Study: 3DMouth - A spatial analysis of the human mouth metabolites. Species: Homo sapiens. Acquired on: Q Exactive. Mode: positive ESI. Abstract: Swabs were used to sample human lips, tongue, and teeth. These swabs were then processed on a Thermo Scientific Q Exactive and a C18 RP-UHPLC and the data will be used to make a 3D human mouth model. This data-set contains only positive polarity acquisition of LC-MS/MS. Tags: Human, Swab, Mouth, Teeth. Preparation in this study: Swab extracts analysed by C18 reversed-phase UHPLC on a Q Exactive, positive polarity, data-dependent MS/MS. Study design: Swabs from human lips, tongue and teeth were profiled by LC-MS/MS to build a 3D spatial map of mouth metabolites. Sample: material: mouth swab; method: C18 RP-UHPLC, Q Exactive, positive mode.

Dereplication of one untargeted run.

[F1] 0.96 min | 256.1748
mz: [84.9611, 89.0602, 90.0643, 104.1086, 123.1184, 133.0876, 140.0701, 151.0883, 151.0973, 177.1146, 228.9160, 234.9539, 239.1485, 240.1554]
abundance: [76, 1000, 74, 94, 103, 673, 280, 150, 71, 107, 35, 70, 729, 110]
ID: The ion is C10H26NO6+. Class: Organooxygen compounds.
Peak formulas, by exact mass: 89.0602 = C4H9O2+; 123.1184 = C9H15+; 151.0973 = C6H15O4+; 239.1485 = C10H23O6+ (loss of NH3)

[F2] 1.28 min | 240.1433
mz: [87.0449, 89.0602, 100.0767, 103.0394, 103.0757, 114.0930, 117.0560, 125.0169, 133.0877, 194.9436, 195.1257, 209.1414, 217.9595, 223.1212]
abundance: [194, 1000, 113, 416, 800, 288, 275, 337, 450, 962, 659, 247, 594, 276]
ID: The ion is C9H22NO6+.
Peak formulas, by exact mass: 87.0449 = C4H7O2+; 89.0602 = C4H9O2+; 103.0394 = C4H7O3+; 103.0757 = C5H11O2+; 117.0560 = C5H9O3+

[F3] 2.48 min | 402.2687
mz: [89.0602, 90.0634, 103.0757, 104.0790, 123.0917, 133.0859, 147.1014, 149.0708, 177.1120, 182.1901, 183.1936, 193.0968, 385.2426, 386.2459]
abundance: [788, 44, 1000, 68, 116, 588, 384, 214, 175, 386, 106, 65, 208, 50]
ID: The ion is C17H40NO9+. Class: Organooxygen compounds.
Peak formulas, by exact mass: 89.0602 = C4H9O2+; 103.0757 = C5H11O2+; 147.1014 = C7H15O3+; 177.1120 = C8H17O4+; 182.1901 = C12H24N+; 385.2426 = C17H37O9+ (loss of NH3)

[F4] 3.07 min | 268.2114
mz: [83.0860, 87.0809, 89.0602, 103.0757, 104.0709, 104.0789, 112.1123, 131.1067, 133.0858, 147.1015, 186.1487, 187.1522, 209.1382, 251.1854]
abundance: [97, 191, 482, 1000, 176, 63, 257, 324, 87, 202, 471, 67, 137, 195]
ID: The ion is C12H30NO5+. Class: Organooxygen compounds.
Peak formulas, by exact mass: 83.0860 = C6H11+; 87.0809 = C5H11O+; 89.0602 = C4H9O2+; 103.0757 = C5H11O2+; 131.1067 = C7H15O2+; 147.1015 = C7H15O3+; 186.1487 = C10H20NO2+ (loss of C2H10O3); 209.1382 = C9H21O5+ (loss of C3H9N); 251.1854 = C12H27O5+ (loss of NH3)

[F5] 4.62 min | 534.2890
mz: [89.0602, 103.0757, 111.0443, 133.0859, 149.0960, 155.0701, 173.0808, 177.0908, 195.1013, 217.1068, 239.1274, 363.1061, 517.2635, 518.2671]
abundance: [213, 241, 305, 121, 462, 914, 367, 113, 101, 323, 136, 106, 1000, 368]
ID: The ion is best explained as C21H40N7O9+.
Peak formulas, by exact mass: 89.0602 = C4H9O2+; 103.0757 = C5H11O2+; 111.0443 = C6H7O2+; 149.0960 = C10H13O+; 177.0908 = C11H13O2+; 517.2635 = C21H37N6O9+ (loss of NH3)
